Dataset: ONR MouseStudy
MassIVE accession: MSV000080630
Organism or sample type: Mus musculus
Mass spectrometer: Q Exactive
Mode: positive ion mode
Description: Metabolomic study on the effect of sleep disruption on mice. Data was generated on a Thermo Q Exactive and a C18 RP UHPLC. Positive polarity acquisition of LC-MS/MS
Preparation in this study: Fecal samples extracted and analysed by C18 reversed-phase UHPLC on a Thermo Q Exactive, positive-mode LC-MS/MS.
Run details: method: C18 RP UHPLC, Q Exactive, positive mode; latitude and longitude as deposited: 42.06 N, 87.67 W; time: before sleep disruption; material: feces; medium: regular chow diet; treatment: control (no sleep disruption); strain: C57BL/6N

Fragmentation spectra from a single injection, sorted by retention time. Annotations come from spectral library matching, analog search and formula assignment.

{"Spectrum": 1, "PrecMz": 165.1275, "ChargeState": "1+", "RetentionTimeS": 174, "x": [67.055, 79.054, 81.070, 91.054, 93.070, 95.086, 97.065, 105.070, 107.086, 119.086, 121.101, 124.087, 147.117, 165.127], "rel_int": [1490, 1361, 3679, 1703, 1983, 1272, 1570, 3203, 1907, 3200, 3857, 4355, 7665, 9999], "ion": ["C5H7+ loss of C6H10O", "C6H7+ loss of C5H10O", "C6H9+ loss of C5H8O", "C7H7+ loss of C4H10O", "C7H9+ loss of C4H8O", "C7H11+ loss of C4H6O", "C6H9O+ loss of C5H8", "C8H9+ loss of C3H8O", "C8H11+ loss of C3H6O", "C9H11+ loss of C2H6O", "", "", "C11H15+ loss of H2O", "precursor"]}
Ion formula C11H17O+; adduct and structure open. May be an in-source fragment. (p = 1.00)

{"Spectrum": 2, "PrecMz": 362.2540, "ChargeState": "1+", "RetentionTimeS": 177, "x": [81.070, 93.070, 95.049, 107.086, 121.101, 123.080, 125.096, 137.096, 147.117, 173.117, 211.133, 273.185, 291.195, 309.205], "rel_int": [6581, 3318, 3242, 3652, 3733, 3117, 3286, 7406, 4113, 5966, 3398, 4025, 9999, 7612], "ion": ["C6H9+", "C7H9+", "C6H7O+", "C8H11+", "", "C8H11O+", "C8H13O+", "C9H13O+", "C11H15+", "C9H17O3+ loss of C9H19NO3", "", "C18H25O2+ loss of H11NO4", "C18H27O3+ loss of H9NO3", "C18H29O4+ loss of 2 H2O + NH3"]}
Ion formula C18H36NO6+; adduct and structure open. (p = 1.00)

{"Spectrum": 3, "PrecMz": 494.2900, "ChargeState": "1+", "RetentionTimeS": 184, "x": [70.065, 86.097, 104.107, 116.071, 120.081, 125.000, 126.022, 184.073, 185.077], "rel_int": [548, 1794, 1947, 654, 912, 490, 457, 9999, 578], "ion": ["C4H8N+", "C5H12N+", "C5H14NO+", "C5H10NO2+", "", "C2H6O4P+", "", "C5H15NO4P+", ""]}
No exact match. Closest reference: PC 16:0 ([M+H]+ 510.3190), shifted by -16.0313 (-CH4). Ion C23H45NO8P+, neutral C23H44NO8P. The link is tentative.

{"Spectrum": 4, "PrecMz": 248.1497, "ChargeState": "1+", "RetentionTimeS": 184, "x": [67.055, 81.070, 93.070, 105.070, 107.085, 119.086, 121.101, 124.087, 131.085, 147.117, 149.096, 167.107, 185.117, 195.101], "rel_int": [2037, 1986, 2191, 1976, 3293, 2118, 9608, 4194, 3676, 2697, 5185, 9999, 2394, 3730], "ion": ["C5H7+ loss of C6H15NO5", "C6H9+ loss of C5H13NO5", "C7H9+ loss of C4H13NO5", "C8H9+ loss of C3H13NO5", "C8H11+ loss of C3H11NO5", "C9H11+ loss of C2H11NO5", "", "", "C10H11+ loss of CH11NO5", "", "C10H13O+ loss of CH9NO4", "C10H15O2+ loss of CH7NO3", "C10H17O3+ loss of CH5NO2", "C11H15O3+ loss of 2 H2O + NH3"]}
C11H22NO5+; most likely C11H18O5 as [M+NH4]+. No structure assigned. (p = 0.95)

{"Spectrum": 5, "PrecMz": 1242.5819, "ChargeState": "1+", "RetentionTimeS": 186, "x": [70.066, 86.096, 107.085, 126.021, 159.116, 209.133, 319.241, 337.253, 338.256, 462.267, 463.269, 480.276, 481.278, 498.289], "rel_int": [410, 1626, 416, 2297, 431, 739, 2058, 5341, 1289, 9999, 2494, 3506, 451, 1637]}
Unassigned.

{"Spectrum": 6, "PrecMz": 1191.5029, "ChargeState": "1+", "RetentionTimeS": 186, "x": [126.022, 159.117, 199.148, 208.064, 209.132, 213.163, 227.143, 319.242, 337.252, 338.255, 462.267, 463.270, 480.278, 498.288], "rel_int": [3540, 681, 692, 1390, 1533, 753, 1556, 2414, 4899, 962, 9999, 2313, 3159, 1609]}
Unknown.

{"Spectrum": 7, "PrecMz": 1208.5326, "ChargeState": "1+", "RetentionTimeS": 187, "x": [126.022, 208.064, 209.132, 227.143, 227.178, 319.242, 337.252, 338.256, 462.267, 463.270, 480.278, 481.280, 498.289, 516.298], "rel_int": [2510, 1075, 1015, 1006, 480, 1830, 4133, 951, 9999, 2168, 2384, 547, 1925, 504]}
Unassigned.

{"Spectrum": 8, "PrecMz": 630.3076, "ChargeState": "1+", "RetentionTimeS": 187, "x": [70.065, 71.050, 85.028, 86.097, 126.022, 156.012, 156.077, 311.080, 319.241, 337.252, 462.268, 463.271, 480.279, 498.287], "rel_int": [1675, 2429, 2408, 5995, 2727, 2517, 2966, 9999, 1437, 3029, 6972, 2158, 2846, 2219], "ion": ["C4H8N+", "C4H7O+", "C4H5O2+", "C5H12N+", "C2H8NO3S+", "C6H6NO2S+", "C6H10N3O2+", "", "", "", "", "", "", "C21H44N3O8S+ loss of C5H8O2S"]}
Ion formula C26H52N3O10S2+; adduct and structure open. This ion alone may not settle the call. (p = 0.97)

{"Spectrum": 9, "PrecMz": 325.1991, "ChargeState": "1+", "RetentionTimeS": 196, "x": [55.055, 81.070, 83.049, 93.070, 95.086, 105.070, 107.085, 109.101, 133.101, 207.138, 261.184, 271.169, 289.179, 325.198], "rel_int": [1483, 1142, 9999, 734, 1200, 778, 809, 691, 877, 1564, 878, 702, 1535, 3818], "ion": ["C4H7+", "C6H9+", "C5H7O+", "C7H9+", "C7H11+", "C8H9+", "C8H11+", "C8H13+", "", "C13H19O2+ loss of C5H10O3", "C17H25O2+ loss of CH2O2 + H2O", "C18H23O2+ loss of 3 H2O", "C18H25O3+ loss of 2 H2O", "precursor"]}
Ion formula C18H29O5+; adduct and structure open. (p = 1.00)

{"Spectrum": 10, "PrecMz": 397.1792, "ChargeState": "1+", "RetentionTimeS": 199, "x": [72.045, 81.070, 84.081, 91.054, 95.086, 114.037, 120.081, 132.048, 149.074, 190.086, 267.117, 268.120, 379.168, 397.182], "rel_int": [920, 1072, 1072, 2104, 1092, 794, 1307, 862, 3156, 6757, 9428, 1260, 2922, 9999], "ion": ["C3H6NO+", "C6H9+", "C5H10N+", "C7H7+", "C7H11+", "C5H8NS+", "C8H10N+", "C5H10NOS+", "C5H13N2OS+", "C11H12NO2+", "C13H19N2O2S+ loss of C6H10O3", "", "C19H27N2O4S+ loss of H2O", "precursor"]}
C19H29N2O5S+; most likely C19H28N2O5S as [M+H]+. No structure assigned. (p = 0.96).
Candidates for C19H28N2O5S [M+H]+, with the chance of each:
  CC(C)(CO)C(O)C(=O)NCCC(=O)NCCSC(=O)Cc1ccccc1 (in silico) (21%)
  something else (79%)

{"Spectrum": 11, "PrecMz": 419.1603, "ChargeState": "1+", "RetentionTimeS": 201, "x": [67.055, 81.070, 84.081, 86.060, 93.070, 95.086, 104.071, 107.085, 109.101, 121.101, 126.022, 132.066, 133.101, 419.161], "rel_int": [867, 1704, 1118, 2375, 1149, 1235, 1412, 1299, 1219, 998, 1333, 9999, 1058, 6699], "ion": ["C5H7+", "C6H9+", "C5H10N+", "C4H8NO+", "C7H9+", "C7H11+", "C4H10NO2+", "C8H11+", "C8H13+", "", "C2H8NO3S+", "C5H10NO3+", "", "precursor"]}
C19H28N2NaO5S+; most likely C19H28N2O5S as [M+Na]+. No structure assigned. This ion alone may not settle the call. (p = 0.90)

{"Spectrum": 12, "PrecMz": 525.3114, "ChargeState": "1+", "RetentionTimeS": 201, "x": [70.065, 72.081, 81.070, 84.081, 86.097, 95.085, 109.101, 110.071, 120.081, 121.101, 219.150, 247.144, 279.170, 525.304], "rel_int": [2379, 3098, 2196, 3293, 9999, 1960, 2345, 2854, 7040, 1737, 6386, 4668, 3796, 1947], "ion": ["C4H8N+", "C4H10N+", "C6H9+", "C5H10N+", "C5H12N+", "C7H11+", "C8H13+", "C5H8N3+", "C8H10N+", "", "C13H19N2O+", "C14H19N2O2+", "C15H23N2O3+", "precursor"]}
C29H41N4O5+; most likely C29H40N4O5 as [M+H]+. No structure assigned. (p = 0.91)

{"Spectrum": 13, "PrecMz": 323.2202, "ChargeState": "1+", "RetentionTimeS": 210, "x": [67.055, 81.070, 93.070, 95.049, 95.086, 99.080, 107.086, 109.065, 119.086, 123.080, 125.096, 273.185, 291.195, 323.223], "rel_int": [5043, 9999, 6821, 9940, 5668, 8236, 5790, 6118, 4653, 4433, 4848, 4563, 6596, 5004], "ion": ["C5H7+", "C6H9+", "C7H9+", "C6H7O+", "C7H11+", "C6H11O+", "C8H11+", "C7H9O+", "C9H11+", "C8H11O+", "C8H13O+ loss of C11H18O3", "", "", "precursor"]}
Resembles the [M+H-H2O]+ spectrum of FA 18:3;O2 (m/z 293.2111); the precursor differs by +CH2O. That gives C19H31O4+. The link is tentative.

{"Spectrum": 14, "PrecMz": 261.1687, "ChargeState": "1+", "RetentionTimeS": 212, "x": [81.070, 105.070, 119.086, 121.101, 123.117, 147.117, 148.120, 157.101, 165.127, 175.112, 193.122, 211.133, 229.143, 230.147], "rel_int": [1318, 973, 1008, 820, 1157, 6122, 892, 1167, 3115, 2021, 1772, 990, 9999, 1561], "ion": ["C6H9+ loss of C7H16O5", "C8H9+ loss of C5H16O5", "C9H11+ loss of C4H14O5", "", "C9H15+ loss of C4H10O5", "C11H15+ loss of C2H10O5", "", "C12H13+ loss of CH12O5", "C11H17O+ loss of C2H8O4", "C12H15O+ loss of CH10O4", "C12H17O2+ loss of CH8O3", "C12H19O3+ loss of CH6O2", "C12H21O4+ loss of CH4O", ""]}
C13H25O5+; most likely C13H24O5 as [M+H]+. No structure assigned. (p = 0.99).
Candidates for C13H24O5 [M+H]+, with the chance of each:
  COC(=O)CCCCCCCCC(O)CC(=O)O (in silico) (8%)
  3-methoxydodecanedioic acid, COC(CCCCCCCCC(=O)O)CC(=O)O (4%)
  something else (88%)

{"Spectrum": 15, "PrecMz": 287.1847, "ChargeState": "1+", "RetentionTimeS": 222, "x": [57.034, 67.055, 81.070, 93.070, 95.086, 103.039, 107.086, 121.101, 133.101, 135.117, 149.133, 159.117, 177.127, 195.138], "rel_int": [3171, 7265, 9999, 6186, 4650, 2402, 2627, 1974, 2571, 5107, 8446, 8632, 5737, 7226], "ion": ["C3H5O+", "C5H7+", "C6H9+", "C7H9+ loss of C8H18O5", "C7H11+ loss of C8H16O5", "C4H7O3+ loss of C11H20O2", "C8H11+ loss of C7H16O5", "", "", "C10H15+ loss of C5H12O5", "C11H17+ loss of C4H10O5", "C12H15+ loss of C3H12O5", "C12H17O+ loss of C3H10O4", "C12H19O2+ loss of C3H8O3"]}
Ion formula C15H27O5+; adduct and structure open. (p = 0.97)

{"Spectrum": 16, "PrecMz": 276.1800, "ChargeState": "1+", "RetentionTimeS": 225, "x": [67.055, 93.070, 109.101, 111.044, 135.117, 153.127, 163.112, 181.122, 191.107, 192.110, 209.117, 227.128, 228.131, 241.143], "rel_int": [858, 731, 1086, 2447, 1044, 1920, 3008, 4004, 4687, 738, 1769, 9999, 1472, 3427], "ion": ["", "C7H9+ loss of C6H17NO5", "C8H13+ loss of C5H13NO5", "C6H7O2+ loss of C7H19NO3", "C10H15+ loss of C3H11NO5", "C10H17O+ loss of C3H9NO4", "C11H15O+ loss of C2H11NO4", "C11H17O2+ loss of C2H9NO3", "C12H15O2+ loss of CH11NO3", "", "C12H17O3+ loss of CH9NO2", "C12H19O4+ loss of CH7NO", "", "C13H21O4+ loss of H2O + NH3"]}
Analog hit: 4-Oxododecanedioic acid | O=C(O)CCCCCCCC(=O)CCC(=O)O | [M+NH4]+ | delta +14.0157 | +CH2. So [M+NH4]+ of C13H22O5. Suggests one more CH2 (methylated form or homolog). Treat the relationship as a lead only.

{"Spectrum": 17, "PrecMz": 259.1535, "ChargeState": "1+", "RetentionTimeS": 226, "x": [67.055, 107.049, 109.101, 111.044, 111.080, 135.117, 145.101, 153.127, 163.112, 181.122, 191.107, 209.117, 227.128, 228.131], "rel_int": [1357, 2922, 1465, 5644, 1308, 1810, 1251, 4016, 6093, 6879, 7406, 1848, 9999, 1434], "ion": ["C5H7+ loss of C8H16O5", "C7H7O+ loss of C6H16O4", "C8H13+ loss of C5H10O5", "C6H7O2+ loss of C7H16O3", "C7H11O+ loss of C6H12O4", "C10H15+ loss of C3H8O5", "C11H13+ loss of C2H10O5", "C10H17O+ loss of C3H6O4", "C11H15O+ loss of C2H8O4", "C11H17O2+ loss of C2H6O3", "C12H15O2+ loss of CH8O3", "C12H17O3+ loss of CH6O2", "C12H19O4+ loss of CH4O", ""]}
C13H23O5+; most likely C13H22O5 as [M+H]+. No structure assigned. (p = 0.99)

{"Spectrum": 18, "PrecMz": 406.2434, "ChargeState": "1+", "RetentionTimeS": 241, "x": [67.055, 81.070, 83.086, 95.086, 97.101, 107.086, 109.101, 125.096, 155.107, 171.102, 173.117, 174.121, 189.112, 190.115], "rel_int": [1105, 626, 821, 559, 2201, 855, 2383, 3823, 3593, 2307, 6738, 619, 9999, 842], "ion": ["C5H7+", "C6H9+", "C6H11+", "C7H11+", "C7H13+", "C8H11+", "C8H13+", "C8H13O+", "C9H15O2+", "C9H15O3+", "C9H17O3+", "", "C9H17O4+", ""]}
C19H36NO8+; most likely C19H32O8 as [M+NH4]+. No structure assigned. Likely class: Fatty Acyls. (p = 0.97).
Candidates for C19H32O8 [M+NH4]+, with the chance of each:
  9-(8-carboxyoctanoyloxymethoxy)-9-oxononanoic acid, O=C(O)CCCCCCCC(=O)OCOC(=O)CCCCCCCC(=O)O (20%)
  O=C(O)CCCCCCCC(=O)OC(CCCCCCCC(=O)O)C(=O)O (in silico) (3%)
  something else (77%)

{"Spectrum": 19, "PrecMz": 420.2593, "ChargeState": "1+", "RetentionTimeS": 244, "x": [93.070, 95.086, 97.101, 107.086, 109.101, 125.096, 133.101, 137.096, 151.112, 169.122, 179.107, 189.112, 197.117, 215.128], "rel_int": [1680, 1704, 1537, 2629, 4697, 1964, 8007, 2330, 7690, 3466, 1428, 2634, 2597, 9999], "ion": ["C7H9+", "C7H11+", "C7H13+", "C8H11+", "C8H13+", "C8H13O+", "", "C9H13O+", "C10H15O+", "C10H17O2+", "C11H15O2+", "C9H17O4+", "C11H17O3+", "C11H19O4+"]}
C20H38NO8+; most likely C20H34O8 as [M+NH4]+. No structure assigned. (p = 0.92)

{"Spectrum": 20, "PrecMz": 325.2373, "ChargeState": "1+", "RetentionTimeS": 249, "x": [67.055, 81.070, 83.086, 93.070, 95.086, 107.085, 109.101, 123.080, 125.096, 137.096, 139.112, 151.112, 155.107, 307.225], "rel_int": [5458, 6596, 3547, 4499, 9999, 3986, 6874, 4440, 3596, 3584, 3601, 3847, 5707, 6708], "ion": ["C5H7+", "C6H9+", "C6H11+", "C7H9+", "C7H11+", "C8H11+", "C8H13+", "C8H11O+", "C8H13O+", "C9H13O+ loss of C10H20O3", "C9H15O+ loss of C10H18O3", "C10H15O+ loss of C9H18O3", "C9H15O2+ loss of C10H18O2", "C19H31O3+ loss of H2O"]}
Level 3: related to FA 18:3;O, with +CH2O (+30.0106 Da). Ion C19H33O4+, neutral C19H32O4. The link is tentative.

{"Spectrum": 21, "PrecMz": 275.1827, "ChargeState": "1+", "RetentionTimeS": 252, "x": [81.070, 91.054, 105.070, 119.086, 133.101, 147.117, 148.120, 157.101, 165.128, 175.112, 193.122, 194.126, 211.133, 225.149], "rel_int": [1104, 1068, 1060, 1196, 1711, 8295, 1156, 1876, 2690, 5102, 9999, 1525, 1405, 3542], "ion": ["C6H9+ loss of C8H18O5", "C7H7+ loss of C7H20O5", "C8H9+ loss of C6H18O5", "C9H11+ loss of C5H16O5", "", "C11H15+ loss of C3H12O5", "", "C12H13+ loss of C2H14O5", "C11H17O+ loss of C3H10O4", "C12H15O+ loss of C2H12O4", "C12H17O2+ loss of C2H10O3", "", "C12H19O3+ loss of C2H8O2", "C13H21O3+ loss of CH6O2"]}
C14H27O5+; most likely C14H26O5 as [M+H]+. No structure assigned. (p = 0.99).
Candidates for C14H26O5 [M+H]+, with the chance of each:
  dimethyl 3-hydroxydodecanedioate, COC(=O)CCCCCCCCC(O)CC(=O)OC (15%)
  dimethyl 6-(hydroxymethyl)undecanedioate, COC(=O)CCCCC(CO)CCCCC(=O)OC (4%)
  something else (81%)

{"Spectrum": 22, "PrecMz": 457.3308, "ChargeState": "1+", "RetentionTimeS": 258, "x": [95.086, 107.086, 109.101, 119.086, 121.101, 145.101, 147.117, 159.117, 173.133, 175.148, 187.148, 189.164, 201.164, 233.154], "rel_int": [9364, 6020, 5956, 6708, 5414, 5590, 5141, 5673, 7914, 5742, 9999, 5688, 6777, 6318], "ion": ["C7H11+", "C8H11+", "C8H13+", "C9H11+", "", "C11H13+", "C11H15+", "C12H15+", "C13H17+", "C13H19+", "C14H19+", "C14H21+", "C15H21+", "C15H21O2+"]}
Level 3: related to the [M+H-H2O]+ ion of Asiatic Acid, CC1CCC2(C(=O)O)CCC3(C)C(=CCC4C5(C)CC(O)C(O)C(C)(CO)C5CCC43C)C2C1C, with -CH2 (-14.0157 Da). That gives C29H45O4+. The link is tentative.

{"Spectrum": 23, "PrecMz": 361.2589, "ChargeState": "1+", "RetentionTimeS": 259, "x": [67.055, 81.070, 91.054, 95.086, 107.086, 109.101, 121.101, 133.101, 173.117, 257.190, 275.200, 276.204, 293.211, 294.214], "rel_int": [3523, 4487, 2114, 4353, 2795, 4489, 3391, 4040, 3423, 2123, 9999, 2154, 8642, 2218], "ion": ["C5H7+", "C6H9+", "C7H7+", "C7H11+", "C8H11+", "C8H13+", "", "", "C9H17O3+ loss of C10H20O3", "C18H25O+ loss of CH12O5", "C18H27O2+ loss of CH10O4", "", "C18H29O3+ loss of CH8O3", ""]}
C19H37O6+; most likely C19H36O6 as [M+H]+. No structure assigned. (p = 0.96)

{"Spectrum": 24, "PrecMz": 491.3800, "ChargeState": "1+", "RetentionTimeS": 261, "x": [81.070, 95.086, 107.086, 109.101, 119.086, 121.101, 133.101, 145.101, 147.117, 159.117, 161.133, 173.132, 175.148, 187.148], "rel_int": [6762, 9999, 7021, 7724, 6884, 7353, 6327, 6210, 6244, 8603, 8612, 6635, 6938, 6279], "ion": ["C6H9+", "C7H11+", "C8H11+", "C8H13+", "C9H11+", "", "", "C11H13+", "C11H15+", "C12H15+", "C12H17+", "C13H17+", "C13H19+", "C14H19+"]}
Formula C29H50N2O4 ([M+H]+), rings plus double bonds: 6. No structure assigned.

{"Spectrum": 25, "PrecMz": 274.2751, "ChargeState": "1+", "RetentionTimeS": 261, "x": [70.065, 81.070, 88.076, 93.070, 95.086, 105.070, 106.087, 107.085, 119.086, 133.102, 147.117, 159.117, 256.263, 274.274], "rel_int": [343, 422, 572, 321, 457, 550, 518, 303, 530, 489, 498, 325, 575, 9999], "ion": ["", "C6H9+ loss of C10H27NO2", "", "C7H9+ loss of C9H27NO2", "C7H11+ loss of C9H25NO2", "", "", "C8H11+ loss of C8H25NO2", "", "", "", "", "C16H34NO+ loss of H2O", "precursor"]}
Ion formula C16H36NO2+; adduct and structure open. (p = 0.98)

{"Spectrum": 26, "PrecMz": 260.1852, "ChargeState": "1+", "RetentionTimeS": 263, "x": [81.070, 105.070, 123.117, 147.117, 148.120, 157.101, 165.127, 175.112, 193.122, 211.133, 229.144, 230.147, 243.159], "rel_int": [633, 434, 575, 3391, 485, 467, 1810, 884, 803, 617, 9999, 1487, 860], "ion": ["C6H9+ loss of C7H17NO4", "C8H9+ loss of C5H17NO4", "C9H15+ loss of C4H11NO4", "C11H15+ loss of C2H11NO4", "", "C12H13+ loss of CH13NO4", "C11H17O+ loss of C2H9NO3", "C12H15O+ loss of CH11NO3", "C12H17O2+ loss of CH9NO2", "C12H19O3+ loss of CH7NO", "C12H21O4+ loss of CH5N", "", "C13H23O4+ loss of NH3"]}
C13H26NO4+; most likely C13H22O4 as [M+NH4]+. No structure assigned. (p = 0.98)

{"Spectrum": 27, "PrecMz": 229.1431, "ChargeState": "1+", "RetentionTimeS": 264, "x": [67.055, 81.070, 91.054, 105.070, 119.085, 121.101, 123.117, 147.117, 148.121, 157.101, 165.128, 175.112, 193.123, 229.143], "rel_int": [854, 2320, 1297, 1496, 1615, 1302, 2228, 9813, 1084, 1666, 5170, 2258, 829, 9999], "ion": ["C5H7+ loss of C7H14O4", "C6H9+ loss of C6H12O4", "C7H7+ loss of C5H14O4", "C8H9+ loss of C4H12O4", "C9H11+ loss of C3H10O4", "", "C9H15+ loss of C3H6O4", "C11H15+ loss of CH6O4", "", "C12H13+ loss of H8O4", "C11H17O+ loss of CH2O2 + H2O", "C12H15O+ loss of 3 H2O", "C12H17O2+ loss of 2 H2O", "precursor"]}
Level 3: C12H20O4 | [M+H]+ | FA 12:2;O2 or isomer. Co-elutes with 26, which gives this ion as a fragment: possibly formed in the source.

{"Spectrum": 28, "PrecMz": 313.2363, "ChargeState": "1+", "RetentionTimeS": 266, "x": [67.055, 69.070, 81.070, 85.101, 93.070, 95.086, 107.086, 109.101, 113.096, 121.101, 133.101, 135.117, 277.216, 295.226], "rel_int": [4243, 3796, 7499, 3408, 4484, 6303, 4492, 5165, 3066, 6542, 3200, 3591, 9999, 7543], "ion": ["C5H7+", "C5H9+", "C6H9+", "C6H13+", "C7H9+", "C7H11+", "C8H11+", "C8H13+", "C7H13O+", "", "", "C10H15+ loss of C8H18O4", "C18H29O2+ loss of 2 H2O", "C18H31O3+ loss of H2O"]}
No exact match. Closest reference: FA 18:2;O3 ([M+H-H2O]+ 311.2217), shifted by +2.0157 (+H2). That gives C18H33O4+. Most simply two more hydrogens (a reduced form), position undetermined. Treat the relationship as a lead only.

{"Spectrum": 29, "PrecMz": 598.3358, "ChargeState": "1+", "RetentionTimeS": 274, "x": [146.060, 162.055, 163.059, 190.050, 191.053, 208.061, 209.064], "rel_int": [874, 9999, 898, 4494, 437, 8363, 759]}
Not annotated.

{"Spectrum": 30, "PrecMz": 392.3378, "ChargeState": "1+", "RetentionTimeS": 278, "x": [67.055, 71.086, 81.070, 95.086, 107.086, 109.101, 121.101, 123.117, 135.117, 149.023, 261.221, 279.231, 293.247, 311.257], "rel_int": [2500, 2641, 5541, 4960, 2479, 2409, 2079, 2167, 2107, 7817, 2492, 9999, 3828, 6279], "ion": ["C5H7+", "C5H11+", "C6H9+", "C7H11+", "C8H11+", "C8H13+", "", "C9H15+", "C10H15+", "", "C18H29O+ loss of C3H17NO4", "C18H31O2+ loss of C3H15NO3", "C19H33O2+ loss of C2H13NO3", "C19H35O3+ loss of C2H11NO2"]}
C21H46NO5+; most likely C21H42O5 as [M+NH4]+. No structure assigned. (p = 0.95).
Candidates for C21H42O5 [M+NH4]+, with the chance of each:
  10,13,15-trimethoxyoctadecanoic acid, CCCC(CC(CCC(CCCCCCCCC(=O)O)OC)OC)OC (5%)
  9,12,15-trimethoxyoctadecanoic acid, CCCC(CCC(CCC(CCCCCCCC(=O)O)OC)OC)OC (4%)
  6,9,12-trimethoxyoctadecanoic acid, CCCCCCC(CCC(CCC(CCCCC(=O)O)OC)OC)OC (4%)
  9,13,15-trimethoxyoctadecanoic acid, CCCC(CC(CCCC(CCCCCCCC(=O)O)OC)OC)OC (4%)
  COC(=O)CCCCCCCC(OC)C(CCCCCCCCO)OC (in silico) (3%)
  something else (80%)

{"Spectrum": 31, "PrecMz": 303.2528, "ChargeState": "1+", "RetentionTimeS": 280, "x": [55.055, 69.070, 81.070, 83.086, 91.054, 95.086, 97.101, 109.101, 121.101, 133.101, 135.117, 161.133, 217.195, 235.206], "rel_int": [3830, 9999, 7817, 7284, 5712, 8442, 8686, 4480, 6279, 4018, 5405, 3620, 8202, 7128], "ion": ["C4H7+", "C5H9+", "C6H9+", "C6H11+", "C7H7+", "C7H11+", "C7H13+", "C8H13+ loss of C9H22O4", "", "", "C10H15+ loss of C7H20O4", "C12H17+ loss of C5H18O4", "C16H25+ loss of CH10O4", "C16H27O+ loss of CH8O3"]}
C17H35O4+; most likely C17H34O4 as [M+H]+. No structure assigned. Likely class: Fatty Acyls. (p = 1.00).
Candidates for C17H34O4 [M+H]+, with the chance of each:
  methyl 10,16-dihydroxyhexadecanoate, COC(=O)CCCCCCCCC(O)CCCCCCO (28%)
  methyl 9,16-dihydroxyhexadecanoate, COC(=O)CCCCCCCC(O)CCCCCCCO (14%)
  methyl 7,16-dihydroxyhexadecanoate, COC(=O)CCCCCC(O)CCCCCCCCCO (4%)
  methyl 8,16-dihydroxyhexadecanoate, COC(=O)CCCCCCC(O)CCCCCCCCO (3%)
  something else (51%)

{"Spectrum": 32, "PrecMz": 325.2372, "ChargeState": "1+", "RetentionTimeS": 289, "x": [67.055, 71.086, 81.070, 93.070, 95.085, 107.086, 109.101, 119.086, 133.101, 145.102, 147.117, 151.112, 275.201, 293.210], "rel_int": [5322, 6088, 8808, 5004, 9999, 4882, 7602, 5151, 5429, 5165, 6996, 4755, 7846, 4953], "ion": ["C5H7+", "C5H11+", "C6H9+", "C7H9+", "C7H11+", "C8H11+", "C8H13+", "C9H11+", "", "C11H13+ loss of C8H20O4", "C11H15+ loss of C8H18O4", "C10H15O+ loss of C9H18O3", "C18H27O2+ loss of CH6O2", "C18H29O3+ loss of CH4O"]}
Ion formula C19H33O4+; adduct and structure open. (p = 1.00)

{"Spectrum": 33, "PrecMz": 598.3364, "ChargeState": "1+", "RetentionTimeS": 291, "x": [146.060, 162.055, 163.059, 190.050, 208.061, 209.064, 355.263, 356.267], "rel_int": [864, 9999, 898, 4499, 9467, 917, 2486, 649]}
No annotation.
